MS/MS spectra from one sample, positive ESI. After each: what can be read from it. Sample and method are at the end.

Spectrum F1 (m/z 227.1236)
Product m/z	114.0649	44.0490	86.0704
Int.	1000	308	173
assignment	C4H8N3O+	C2H6N+	C3H8N3+
Ion formula C8H15N6O2+; adduct and structure open. tR 0.5 min.

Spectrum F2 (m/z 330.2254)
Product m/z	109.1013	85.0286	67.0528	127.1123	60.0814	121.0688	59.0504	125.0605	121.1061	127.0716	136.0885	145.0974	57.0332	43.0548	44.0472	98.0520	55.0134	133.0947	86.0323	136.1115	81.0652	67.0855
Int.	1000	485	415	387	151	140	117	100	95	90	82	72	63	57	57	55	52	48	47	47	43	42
assignment	C8H13+	C4H5O2+	C5H7+	C8H15O+	C3H10N+	-	-	C7H9O2+	-	-	-	-	C3H5O+	C3H7+	-	-	-	-	-	C9H14N+	-	-
Fragments are those of a acylcarnitine. Mass fits CAR 10:1;O, C17H31NO5, as [M+H]+. The places of the oxygens and of any double bond are not determined. tR 0.6 min.

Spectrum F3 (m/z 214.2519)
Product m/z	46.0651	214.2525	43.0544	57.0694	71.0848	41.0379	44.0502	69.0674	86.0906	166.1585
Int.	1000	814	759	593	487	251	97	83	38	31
assignment	C2H8N+	precursor	C3H7+	C4H9+	C5H11+	C3H5+	C2H6N+	-	-	-
N,N-Dimethyldodecylamine, CCCCCCCCCCCCN(C)C or a close isomer (C14H31N, [M+H]+). Likely class: Organonitrogen compounds. tR 0.9 min.
Possible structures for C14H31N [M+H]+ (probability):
N,N-Dimethyldodecylamine, CCCCCCCCCCCCN(C)C: 100%
none of these: 0%

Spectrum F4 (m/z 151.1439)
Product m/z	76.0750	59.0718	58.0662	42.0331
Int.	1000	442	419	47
assignment	C3H10NO+ (loss of C3H9NO)	-	C3H8N+ (loss of C3H11NO2)	C2H4N+
Ion formula C6H19N2O2+; adduct and structure open. tR 0.5 min.

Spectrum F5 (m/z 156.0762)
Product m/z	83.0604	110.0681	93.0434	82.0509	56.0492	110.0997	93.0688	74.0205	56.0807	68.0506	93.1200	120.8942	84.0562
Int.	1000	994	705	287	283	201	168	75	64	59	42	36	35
assignment	C4H7N2+ (*Cc1cnc[nH]1)	-	C5H5N2+ (loss of CH5NO2)	-	C3H6N+	-	-	-	-	-	-	-	-
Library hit: histidine; C6H9N3O2; [M+H]+; NC(Cc1cnc[nH]1)C(=O)O. Regioisomers cannot be ruled out by MS2. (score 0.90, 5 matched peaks). tR 0.8 min.

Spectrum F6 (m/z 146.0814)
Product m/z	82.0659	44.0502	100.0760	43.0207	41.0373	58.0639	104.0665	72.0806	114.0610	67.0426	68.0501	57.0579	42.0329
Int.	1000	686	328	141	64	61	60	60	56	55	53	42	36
assignment	C5H8N+ (loss of CH2O2 + H2O)	C2H6N+	C5H10NO+ (loss of CH2O2)	-	C3H5+	C3H8N+ (loss of C3H4O3)	-	C4H10N+ (loss of C2H2O3)	-	-	C4H6N+ (loss of C2H6O3)	-	-
Ion formula C6H12NO3+; adduct and structure open. tR 0.5 min.
Possible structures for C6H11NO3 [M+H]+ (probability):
O=C(O)C1CCC(O)CN1: 5%
1-amino-3-hydroxy-2-methylcyclobutane-1-carboxylic acid, CC1C(O)CC1(N)C(=O)O: 4%
CN1CC(O)CC1C(=O)O: 4%
none of these: 87%

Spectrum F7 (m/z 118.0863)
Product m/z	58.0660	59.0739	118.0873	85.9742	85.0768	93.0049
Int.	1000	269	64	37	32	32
assignment	C3H8N+ (loss of C2H4O2)	-	-	-	-	-
Ion formula C5H12NO2+; adduct and structure open. tR 0.1 min.

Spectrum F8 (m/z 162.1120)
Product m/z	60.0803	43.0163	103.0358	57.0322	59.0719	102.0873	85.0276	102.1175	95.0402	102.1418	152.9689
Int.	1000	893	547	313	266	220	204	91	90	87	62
assignment	C3H10N+	C2H3O+	-	C3H5O+	-	-	C4H5O2+ (loss of C3H11NO)	-	-	-	-
Ion formula C7H16NO3+; adduct and structure open. tR 0.5 min.

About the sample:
Preparation in this study: Urine frozen at -80 C; analysed by Q-TOF LC-MS/MS in positive mode; pooled group samples injected at two volumes.
Run details: method: Q-TOF LC-MS/MS positive mode; run type: pooled QC
Title: Metabolomics Workbench ST000329 - GNPS - Minimal change disease and focal segmental sclerosis in urine
Keywords: Metabolomics Workbench, ST000329, Metabolomics
